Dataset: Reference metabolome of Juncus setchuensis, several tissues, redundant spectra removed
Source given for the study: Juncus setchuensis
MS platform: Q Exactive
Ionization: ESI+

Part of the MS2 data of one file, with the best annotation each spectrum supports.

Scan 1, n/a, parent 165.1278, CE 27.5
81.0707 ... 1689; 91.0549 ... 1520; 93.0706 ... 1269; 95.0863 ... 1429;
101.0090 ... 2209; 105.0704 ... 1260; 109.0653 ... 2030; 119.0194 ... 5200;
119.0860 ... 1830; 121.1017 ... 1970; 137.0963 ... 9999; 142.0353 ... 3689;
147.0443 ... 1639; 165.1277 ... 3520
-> Ion formula C11H17O+; adduct and structure open.
Peak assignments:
- 81.0707 = C6H9+
- 91.0549 = C7H7+
- 93.0706 = C7H9+
- 95.0863 = C7H11+
- 105.0704 = C8H9+
- 109.0653 = C7H9O+
- 119.0860 = C9H11+
- 121.1017 = C9H13+
- 137.0963 = C9H13O+
- 165.1277 = C11H17O+ precursor

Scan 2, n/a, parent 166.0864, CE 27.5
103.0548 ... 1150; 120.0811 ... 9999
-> Level 2: Phenylalanine | C9H11NO2 | [M+H]+ | NC(Cc1ccccc1)C(=O)O.
Peak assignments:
- 103.0548 = C8H7+
- 120.0811 = C8H10N+

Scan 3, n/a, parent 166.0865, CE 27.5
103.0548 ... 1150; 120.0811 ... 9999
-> Phenylalanine, C9H11NO2, [M+H]+, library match (level 2). SMILES NC(Cc1ccccc1)C(=O)O.
Peak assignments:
- 103.0548 = C8H7+
- 120.0811 = C8H10N+

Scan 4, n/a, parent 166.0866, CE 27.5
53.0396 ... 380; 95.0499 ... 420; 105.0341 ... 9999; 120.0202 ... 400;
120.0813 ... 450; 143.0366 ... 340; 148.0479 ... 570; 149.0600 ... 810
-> Ion formula C9H12NO2+; adduct and structure open. Class: Benzene and substituted derivatives.
Peak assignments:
- 95.0499 = C6H7O+
- 105.0341 = C7H5O+
- 120.0813 = C8H10N+
- 149.0600 = C9H9O2+

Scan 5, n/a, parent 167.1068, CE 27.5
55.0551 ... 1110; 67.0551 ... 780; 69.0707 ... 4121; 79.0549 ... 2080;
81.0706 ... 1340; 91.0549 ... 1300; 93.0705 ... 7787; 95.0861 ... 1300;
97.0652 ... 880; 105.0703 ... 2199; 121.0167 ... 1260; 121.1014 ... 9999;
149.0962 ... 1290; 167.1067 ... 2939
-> Ion C10H15O2+, likely [M+H]+ of C10H14O2; structure open.
Peak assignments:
- 55.0551 = C4H7+
- 67.0551 = C5H7+
- 69.0707 = C5H9+
- 79.0549 = C6H7+
- 81.0706 = C6H9+
- 91.0549 = C7H7+
- 93.0705 = C7H9+
- 95.0861 = C7H11+
- 97.0652 = C6H9O+
- 105.0703 = C8H9+
- 121.1014 = C9H13+
- 149.0962 = C10H13O+
- 167.1067 = C10H15O2+ precursor
Candidates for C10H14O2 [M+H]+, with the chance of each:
- 8% Nepetalactone, CC1=COC(=O)C2C(C)CCC12
- 8% 3-propan-2-ylidene-5-prop-1-en-2-yloxolan-2-one, C=C(C)C1CC(=C(C)C)C(=O)O1
- 4% Mintlactone, CC1=C2CCC(C)CC2OC1=O
- 4% 2,4-dimethyl-3-(2-methylprop-1-enyl)-2H-furan-5-one, CC(C)=CC1=C(C)C(=O)OC1C
- 76% not listed

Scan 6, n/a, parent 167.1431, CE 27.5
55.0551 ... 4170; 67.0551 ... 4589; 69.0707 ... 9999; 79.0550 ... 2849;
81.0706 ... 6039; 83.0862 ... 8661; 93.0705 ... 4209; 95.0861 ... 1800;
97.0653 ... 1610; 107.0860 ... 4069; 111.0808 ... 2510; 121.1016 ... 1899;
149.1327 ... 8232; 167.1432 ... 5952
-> Ion formula C11H19O+; adduct and structure open.
Peak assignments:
- 55.0551 = C4H7+
- 67.0551 = C5H7+
- 69.0707 = C5H9+
- 79.0550 = C6H7+
- 81.0706 = C6H9+
- 83.0862 = C6H11+
- 93.0705 = C7H9+
- 95.0861 = C7H11+
- 97.0653 = C6H9O+
- 107.0860 = C8H11+
- 111.0808 = C7H11O+
- 121.1016 = C9H13+
- 149.1327 = C11H17+
- 167.1432 = C11H19O+ precursor

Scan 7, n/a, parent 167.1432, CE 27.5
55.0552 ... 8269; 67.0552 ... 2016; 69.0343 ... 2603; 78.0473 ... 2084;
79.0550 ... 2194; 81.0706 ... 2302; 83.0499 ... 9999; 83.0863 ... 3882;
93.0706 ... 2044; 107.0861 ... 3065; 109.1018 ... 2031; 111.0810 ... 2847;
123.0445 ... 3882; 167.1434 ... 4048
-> Ion C11H19O+, likely [M+H]+ of C11H18O; structure open.
Peak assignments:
- 55.0552 = C4H7+
- 67.0552 = C5H7+
- 69.0343 = C4H5O+
- 78.0473 = C6H6+•
- 79.0550 = C6H7+
- 81.0706 = C6H9+
- 83.0499 = C5H7O+
- 83.0863 = C6H11+
- 93.0706 = C7H9+
- 107.0861 = C8H11+
- 109.1018 = C8H13+
- 111.0810 = C7H11O+
- 167.1434 = C11H19O+ precursor

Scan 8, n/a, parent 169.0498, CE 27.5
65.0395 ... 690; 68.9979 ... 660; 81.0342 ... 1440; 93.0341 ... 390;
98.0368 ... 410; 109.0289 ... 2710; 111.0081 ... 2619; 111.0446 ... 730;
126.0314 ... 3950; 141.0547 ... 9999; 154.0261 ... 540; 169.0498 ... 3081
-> Ion formula C8H9O4+; adduct and structure open.
Peak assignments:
- 65.0395 = C5H5+
- 68.9979 = C3HO2+
- 81.0342 = C5H5O+
- 109.0289 = C6H5O2+
- 111.0081 = C5H3O3+
- 111.0446 = C6H7O2+
- 126.0314 = C6H6O3+•
- 141.0547 = C7H9O3+
- 169.0498 = C8H9O4+ precursor

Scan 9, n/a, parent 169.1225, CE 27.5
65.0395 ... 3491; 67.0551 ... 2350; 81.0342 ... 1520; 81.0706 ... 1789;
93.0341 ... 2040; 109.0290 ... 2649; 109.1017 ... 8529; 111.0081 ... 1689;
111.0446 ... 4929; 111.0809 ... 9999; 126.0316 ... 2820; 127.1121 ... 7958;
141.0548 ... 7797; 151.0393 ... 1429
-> Ion C10H17O2+, likely [M+H]+ of C10H16O2; structure open.
Peak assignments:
- 65.0395 = C5H5+
- 67.0551 = C5H7+
- 81.0342 = C5H5O+
- 81.0706 = C6H9+
- 109.1017 = C8H13+
- 111.0446 = C6H7O2+
- 111.0809 = C7H11O+
- 127.1121 = C8H15O+

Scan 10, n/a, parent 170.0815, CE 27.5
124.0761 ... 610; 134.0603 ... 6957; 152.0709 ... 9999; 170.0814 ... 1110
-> Putatively pyridoxine (C8H11NO3, [M+H]+): Cc1ncc(CO)c(CO)c1O.
Peak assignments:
- 124.0761 = C7H10NO+
- 134.0603 = C8H8NO+
- 152.0709 = C8H10NO2+
- 170.0814 = C8H12NO3+ precursor

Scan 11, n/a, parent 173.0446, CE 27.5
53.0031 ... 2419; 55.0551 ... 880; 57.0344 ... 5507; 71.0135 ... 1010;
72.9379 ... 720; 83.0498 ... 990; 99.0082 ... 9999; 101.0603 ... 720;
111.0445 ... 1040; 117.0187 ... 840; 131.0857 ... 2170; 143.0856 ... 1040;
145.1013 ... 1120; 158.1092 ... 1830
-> Ion formula C7H9O5+; adduct and structure open.
Peak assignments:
- 53.0031 = C3HO+
- 55.0551 = C4H7+
- 57.0344 = C3H5O+
- 71.0135 = C3H3O2+
- 83.0498 = C5H7O+
- 99.0082 = C4H3O3+
- 101.0603 = C5H9O2+
- 111.0445 = C6H7O2+
- 117.0187 = C4H5O4+

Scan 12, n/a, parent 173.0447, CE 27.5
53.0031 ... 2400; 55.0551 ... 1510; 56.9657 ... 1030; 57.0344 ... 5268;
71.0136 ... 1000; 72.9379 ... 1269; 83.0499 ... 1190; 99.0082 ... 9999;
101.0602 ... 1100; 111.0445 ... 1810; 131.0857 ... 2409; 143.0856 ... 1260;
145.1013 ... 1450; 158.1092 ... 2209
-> Ion formula C7H9O5+; adduct and structure open.
Peak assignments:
- 53.0031 = C3HO+
- 55.0551 = C4H7+
- 57.0344 = C3H5O+
- 71.0136 = C3H3O2+
- 83.0499 = C5H7O+
- 99.0082 = C4H3O3+
- 101.0602 = C5H9O2+
- 111.0445 = C6H7O2+

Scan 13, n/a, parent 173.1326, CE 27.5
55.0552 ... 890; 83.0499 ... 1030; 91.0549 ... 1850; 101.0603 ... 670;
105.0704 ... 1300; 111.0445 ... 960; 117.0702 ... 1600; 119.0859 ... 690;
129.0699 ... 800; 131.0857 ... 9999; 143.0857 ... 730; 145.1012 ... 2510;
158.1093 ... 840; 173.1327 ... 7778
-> Ion formula C13H17+; adduct and structure open.
Peak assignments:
- 55.0552 = C4H7+
- 91.0549 = C7H7+
- 105.0704 = C8H9+
- 117.0702 = C9H9+
- 119.0859 = C9H11+
- 129.0699 = C10H9+
- 131.0857 = C10H11+
- 143.0857 = C11H11+
- 145.1012 = C11H13+
- 173.1327 = C13H17+ precursor

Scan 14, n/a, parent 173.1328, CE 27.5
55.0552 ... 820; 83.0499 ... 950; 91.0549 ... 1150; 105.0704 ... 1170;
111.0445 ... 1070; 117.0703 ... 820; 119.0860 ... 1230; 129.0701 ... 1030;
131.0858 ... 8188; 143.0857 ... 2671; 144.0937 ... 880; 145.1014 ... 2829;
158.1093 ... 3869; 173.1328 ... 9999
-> Ion formula C13H17+; adduct and structure open.
Peak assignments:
- 55.0552 = C4H7+
- 91.0549 = C7H7+
- 105.0704 = C8H9+
- 117.0703 = C9H9+
- 119.0860 = C9H11+
- 129.0701 = C10H9+
- 131.0858 = C10H11+
- 143.0857 = C11H11+
- 144.0937 = C11H12+•
- 145.1014 = C11H13+
- 158.1093 = C12H14+•
- 173.1328 = C13H17+ precursor

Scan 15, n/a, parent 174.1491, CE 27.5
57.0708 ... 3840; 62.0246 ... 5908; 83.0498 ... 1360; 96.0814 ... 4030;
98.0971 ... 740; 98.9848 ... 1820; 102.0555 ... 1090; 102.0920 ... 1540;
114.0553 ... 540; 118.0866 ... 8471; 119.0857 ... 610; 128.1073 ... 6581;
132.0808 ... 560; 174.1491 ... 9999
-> Ion C9H20NO2+, likely [M+H]+ of C9H19NO2; structure open.
Peak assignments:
- 57.0708 = C4H9+
- 62.0246 = CH4NO2+
- 83.0498 = C5H7O+
- 96.0814 = C6H10N+
- 98.0971 = C6H12N+
- 102.0555 = C4H8NO2+
- 102.0920 = C5H12NO+
- 118.0866 = C5H12NO2+
- 128.1073 = C7H14NO+
- 174.1491 = C9H20NO2+ precursor
Candidates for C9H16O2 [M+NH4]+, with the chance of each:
- 14% Isobutyl angelate, CC=C(C)C(=O)OCC(C)C
- 86% not listed

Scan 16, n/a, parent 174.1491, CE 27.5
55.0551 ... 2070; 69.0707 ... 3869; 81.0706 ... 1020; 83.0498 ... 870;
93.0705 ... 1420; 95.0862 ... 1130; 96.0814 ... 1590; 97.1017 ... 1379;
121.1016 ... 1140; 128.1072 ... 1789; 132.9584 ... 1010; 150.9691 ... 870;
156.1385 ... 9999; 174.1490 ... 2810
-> Ion C9H20NO2+, likely [M+H]+ of C9H19NO2; structure open.
Peak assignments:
- 55.0551 = C4H7+
- 69.0707 = C5H9+
- 81.0706 = C6H9+
- 83.0498 = C5H7O+
- 93.0705 = C7H9+
- 95.0862 = C7H11+
- 96.0814 = C6H10N+
- 97.1017 = C7H13+
- 121.1016 = C9H13+
- 128.1072 = C7H14NO+
- 156.1385 = C9H18NO+
- 174.1490 = C9H20NO2+ precursor
Candidates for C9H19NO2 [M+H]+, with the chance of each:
- 49% 9-aminononanoic acid, NCCCCCCCCC(=O)O
- 51% not listed

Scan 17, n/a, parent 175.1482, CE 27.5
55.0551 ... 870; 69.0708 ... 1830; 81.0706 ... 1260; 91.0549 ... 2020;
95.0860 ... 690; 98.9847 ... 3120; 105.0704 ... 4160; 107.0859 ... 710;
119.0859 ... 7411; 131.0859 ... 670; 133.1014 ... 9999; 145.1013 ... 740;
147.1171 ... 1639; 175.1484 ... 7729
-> Ion formula C13H19+; adduct and structure open.
Peak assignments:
- 55.0551 = C4H7+
- 69.0708 = C5H9+
- 81.0706 = C6H9+
- 91.0549 = C7H7+
- 95.0860 = C7H11+
- 105.0704 = C8H9+
- 107.0859 = C8H11+
- 119.0859 = C9H11+
- 131.0859 = C10H11+
- 133.1014 = C10H13+
- 145.1013 = C11H13+
- 147.1171 = C11H15+
- 175.1484 = C13H19+ precursor
Candidates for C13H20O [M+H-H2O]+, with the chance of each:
- 12% 2,5,5-trimethyl-1,3,6,7-tetrahydronaphthalen-2-ol, CC1(O)CC=C2C(=CCCC2(C)C)C1
- 3% CC1=CC2=CC(O)CC(C)(C)C2CC1 (in silico)
- 85% not listed

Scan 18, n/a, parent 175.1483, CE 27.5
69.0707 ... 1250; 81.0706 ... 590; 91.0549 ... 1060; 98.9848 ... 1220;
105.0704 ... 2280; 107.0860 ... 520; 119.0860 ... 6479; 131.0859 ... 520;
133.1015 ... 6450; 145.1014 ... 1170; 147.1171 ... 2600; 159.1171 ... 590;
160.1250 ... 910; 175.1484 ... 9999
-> Ion formula C13H19+; adduct and structure open.
Peak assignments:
- 69.0707 = C5H9+
- 81.0706 = C6H9+
- 91.0549 = C7H7+
- 105.0704 = C8H9+
- 107.0860 = C8H11+
- 119.0860 = C9H11+
- 131.0859 = C10H11+
- 133.1015 = C10H13+
- 145.1014 = C11H13+
- 147.1171 = C11H15+
- 159.1171 = C12H15+
- 160.1250 = C12H16+•
- 175.1484 = C13H19+ precursor
Candidates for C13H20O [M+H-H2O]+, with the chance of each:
- 12% 2,5,5-trimethyl-1,3,6,7-tetrahydronaphthalen-2-ol, CC1(O)CC=C2C(=CCCC2(C)C)C1
- 3% CC1=CC2=CC(O)CC(C)(C)C2CC1 (in silico)
- 85% not listed

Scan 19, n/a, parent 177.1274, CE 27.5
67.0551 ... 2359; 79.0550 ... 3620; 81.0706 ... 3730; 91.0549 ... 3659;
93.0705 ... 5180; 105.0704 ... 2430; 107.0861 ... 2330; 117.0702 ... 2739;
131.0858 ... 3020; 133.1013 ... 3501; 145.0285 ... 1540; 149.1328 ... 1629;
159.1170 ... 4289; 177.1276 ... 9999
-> Ion formula C12H17O+; adduct and structure open.
Peak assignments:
- 67.0551 = C5H7+
- 79.0550 = C6H7+
- 81.0706 = C6H9+
- 91.0549 = C7H7+
- 93.0705 = C7H9+
- 105.0704 = C8H9+
- 107.0861 = C8H11+
- 117.0702 = C9H9+
- 131.0858 = C10H11+
- 133.1013 = C10H13+
- 149.1328 = C11H17+
- 159.1170 = C12H15+
- 177.1276 = C12H17O+ precursor

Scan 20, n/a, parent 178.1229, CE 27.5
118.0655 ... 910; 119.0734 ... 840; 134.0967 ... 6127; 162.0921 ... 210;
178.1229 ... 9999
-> Ion C11H16NO+, likely [M+H]+ of C11H15NO; structure open.
Peak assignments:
- 118.0655 = C8H8N+
- 119.0734 = C8H9N+•
- 134.0967 = C9H12N+
- 178.1229 = C11H16NO+ precursor

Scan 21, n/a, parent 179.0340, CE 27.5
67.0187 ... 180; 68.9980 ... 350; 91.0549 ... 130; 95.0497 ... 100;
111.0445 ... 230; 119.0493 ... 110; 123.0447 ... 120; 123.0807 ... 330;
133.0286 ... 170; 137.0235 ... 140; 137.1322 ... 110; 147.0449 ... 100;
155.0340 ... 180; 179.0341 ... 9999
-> Ion C9H7O4+, likely [M+H]+ of C9H6O4; structure open.
Peak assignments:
- 67.0187 = C4H3O+
- 68.9980 = C3HO2+
- 91.0549 = C7H7+
- 95.0497 = C6H7O+
- 123.0447 = C7H7O2+
- 133.0286 = C8H5O2+
- 137.0235 = C7H5O3+
- 179.0341 = C9H7O4+ precursor
Candidates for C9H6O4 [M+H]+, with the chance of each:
- 20% 5,7-Dihydroxychromone, O=c1ccoc2cc(O)cc(O)c12
- 3% 6,8-dihydroxychromen-4-one, O=c1ccoc2c(O)cc(O)cc12
- 77% not listed

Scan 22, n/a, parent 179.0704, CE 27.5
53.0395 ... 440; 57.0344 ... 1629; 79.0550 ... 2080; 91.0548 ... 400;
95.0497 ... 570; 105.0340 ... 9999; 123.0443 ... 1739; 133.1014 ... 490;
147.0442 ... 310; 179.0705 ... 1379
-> Ion formula C10H11O3+; adduct and structure open.
Peak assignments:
- 53.0395 = C4H5+
- 57.0344 = C3H5O+
- 79.0550 = C6H7+
- 91.0548 = C7H7+
- 95.0497 = C6H7O+
- 105.0340 = C7H5O+
- 123.0443 = C7H7O2+
- 179.0705 = C10H11O3+ precursor

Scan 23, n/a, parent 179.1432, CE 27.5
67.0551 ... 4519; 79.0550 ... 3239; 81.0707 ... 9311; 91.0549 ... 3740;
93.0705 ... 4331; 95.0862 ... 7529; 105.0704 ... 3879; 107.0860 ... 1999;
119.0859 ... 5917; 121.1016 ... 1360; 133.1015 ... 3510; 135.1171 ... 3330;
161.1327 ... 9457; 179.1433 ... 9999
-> Ion formula C12H19O+; adduct and structure open.
Peak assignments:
- 67.0551 = C5H7+
- 79.0550 = C6H7+
- 81.0707 = C6H9+
- 91.0549 = C7H7+
- 93.0705 = C7H9+
- 95.0862 = C7H11+
- 105.0704 = C8H9+
- 107.0860 = C8H11+
- 119.0859 = C9H11+
- 121.1016 = C9H13+
- 133.1015 = C10H13+
- 135.1171 = C10H15+
- 161.1327 = C12H17+
- 179.1433 = C12H19O+ precursor
Candidates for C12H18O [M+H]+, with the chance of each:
- 11% 2-(cyclohexen-1-yl)cyclohexan-1-one, O=C1CCCCC1C1=CCCCC1
- 89% not listed

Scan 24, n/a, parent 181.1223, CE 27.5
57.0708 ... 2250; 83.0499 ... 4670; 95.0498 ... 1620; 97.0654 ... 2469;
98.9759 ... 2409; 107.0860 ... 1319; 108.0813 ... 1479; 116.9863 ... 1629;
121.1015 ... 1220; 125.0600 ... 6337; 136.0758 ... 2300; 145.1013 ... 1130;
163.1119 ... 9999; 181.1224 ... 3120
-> Ion C11H17O2+, likely [M+H]+ of C11H16O2; structure open.
Peak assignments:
- 57.0708 = C4H9+
- 83.0499 = C5H7O+
- 95.0498 = C6H7O+
- 97.0654 = C6H9O+
- 107.0860 = C8H11+
- 121.1015 = C9H13+
- 125.0600 = C7H9O2+
- 145.1013 = C11H13+
- 163.1119 = C11H15O+
- 181.1224 = C11H17O2+ precursor

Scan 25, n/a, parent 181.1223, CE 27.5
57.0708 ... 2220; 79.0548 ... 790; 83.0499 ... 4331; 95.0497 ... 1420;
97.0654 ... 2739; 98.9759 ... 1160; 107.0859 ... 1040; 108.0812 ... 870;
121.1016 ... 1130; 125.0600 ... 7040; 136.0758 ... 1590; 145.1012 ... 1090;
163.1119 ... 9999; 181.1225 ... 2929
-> Ion C11H17O2+, likely [M+H]+ of C11H16O2; structure open.
Peak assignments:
- 57.0708 = C4H9+
- 79.0548 = C6H7+
- 83.0499 = C5H7O+
- 95.0497 = C6H7O+
- 97.0654 = C6H9O+
- 107.0859 = C8H11+
- 121.1016 = C9H13+
- 125.0600 = C7H9O2+
- 145.1012 = C11H13+
- 163.1119 = C11H15O+
- 181.1225 = C11H17O2+ precursor

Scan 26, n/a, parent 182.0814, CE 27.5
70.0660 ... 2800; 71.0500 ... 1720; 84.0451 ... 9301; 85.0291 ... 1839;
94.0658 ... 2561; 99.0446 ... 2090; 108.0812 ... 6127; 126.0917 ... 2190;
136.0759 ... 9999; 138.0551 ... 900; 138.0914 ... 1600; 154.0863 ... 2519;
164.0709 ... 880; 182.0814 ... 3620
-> Ion formula C9H12NO3+; adduct and structure open.
Peak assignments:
- 70.0660 = C4H8N+
- 71.0500 = C4H7O+
- 84.0451 = C4H6NO+
- 85.0291 = C4H5O2+
- 94.0658 = C6H8N+
- 99.0446 = C5H7O2+
- 108.0812 = C7H10N+
- 126.0917 = C7H12NO+
- 136.0759 = C8H10NO+
- 138.0551 = C7H8NO2+
- 138.0914 = C8H12NO+
- 154.0863 = C8H12NO2+
- 164.0709 = C9H10NO2+
- 182.0814 = C9H12NO3+ precursor

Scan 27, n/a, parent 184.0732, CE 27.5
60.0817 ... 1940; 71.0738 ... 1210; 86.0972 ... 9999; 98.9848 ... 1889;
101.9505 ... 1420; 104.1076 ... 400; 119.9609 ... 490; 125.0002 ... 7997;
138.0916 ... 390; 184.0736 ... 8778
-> [M]+ of Phosphocholine (C5H15NO4P); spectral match. C[N+](C)(C)CCOP(=O)(O)O.
Peak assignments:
- 60.0817 = C3H10N+ protonated trimethylamine
- 86.0972 = C5H12N+
- 98.9848 = H4O4P+
- 104.1076 = C5H14NO+ choline
- 125.0002 = C2H6O4P+
- 184.0736 = C5H15NO4P+ precursor

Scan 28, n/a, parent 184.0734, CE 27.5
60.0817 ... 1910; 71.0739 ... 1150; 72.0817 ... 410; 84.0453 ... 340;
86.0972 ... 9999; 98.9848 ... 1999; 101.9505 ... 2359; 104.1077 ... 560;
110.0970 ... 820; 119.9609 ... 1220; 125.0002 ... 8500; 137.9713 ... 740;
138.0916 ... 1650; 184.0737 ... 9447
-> Best structure, with high confidence: Phosphocholine, C[N+](C)(C)CCOP(=O)([O-])O (C5H15NO4P, [M]+).
Peak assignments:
- 60.0817 = C3H10N+ protonated trimethylamine
- 72.0817 = C4H10N+
- 86.0972 = C5H12N+
- 98.9848 = H4O4P+
- 104.1077 = C5H14NO+ choline
- 125.0002 = C2H6O4P+
- 184.0737 = C5H15NO4P+ precursor
Candidates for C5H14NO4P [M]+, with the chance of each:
- 94% Phosphocholine, C[N+](C)(C)CCOP(=O)([O-])O
- 6% not listed

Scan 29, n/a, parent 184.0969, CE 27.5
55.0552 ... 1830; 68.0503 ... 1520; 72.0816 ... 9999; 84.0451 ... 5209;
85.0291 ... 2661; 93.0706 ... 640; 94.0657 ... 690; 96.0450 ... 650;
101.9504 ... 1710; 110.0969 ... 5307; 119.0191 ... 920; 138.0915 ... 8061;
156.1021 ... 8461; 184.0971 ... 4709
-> Ion formula C9H14NO3+; adduct and structure open.
Peak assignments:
- 55.0552 = C4H7+
- 68.0503 = C4H6N+
- 72.0816 = C4H10N+
- 84.0451 = C4H6NO+
- 85.0291 = C4H5O2+
- 93.0706 = C7H9+
- 94.0657 = C6H8N+
- 96.0450 = C5H6NO+
- 110.0969 = C7H12N+
- 138.0915 = C8H12NO+
- 156.1021 = C8H14NO2+
- 184.0971 = C9H14NO3+ precursor

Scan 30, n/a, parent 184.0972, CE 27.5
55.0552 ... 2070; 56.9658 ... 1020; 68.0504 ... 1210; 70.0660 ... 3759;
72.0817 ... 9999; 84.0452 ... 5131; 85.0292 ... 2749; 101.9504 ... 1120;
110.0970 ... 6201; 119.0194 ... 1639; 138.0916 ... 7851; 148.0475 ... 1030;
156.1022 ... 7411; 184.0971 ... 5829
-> Ion formula C9H14NO3+; adduct and structure open. Class: Carboxylic acids and derivatives.
Peak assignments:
- 55.0552 = C4H7+
- 68.0504 = C4H6N+
- 70.0660 = C4H8N+
- 72.0817 = C4H10N+
- 84.0452 = C4H6NO+
- 85.0292 = C4H5O2+
- 110.0970 = C7H12N+
- 138.0916 = C8H12NO+
- 156.1022 = C8H14NO2+
- 184.0971 = C9H14NO3+ precursor
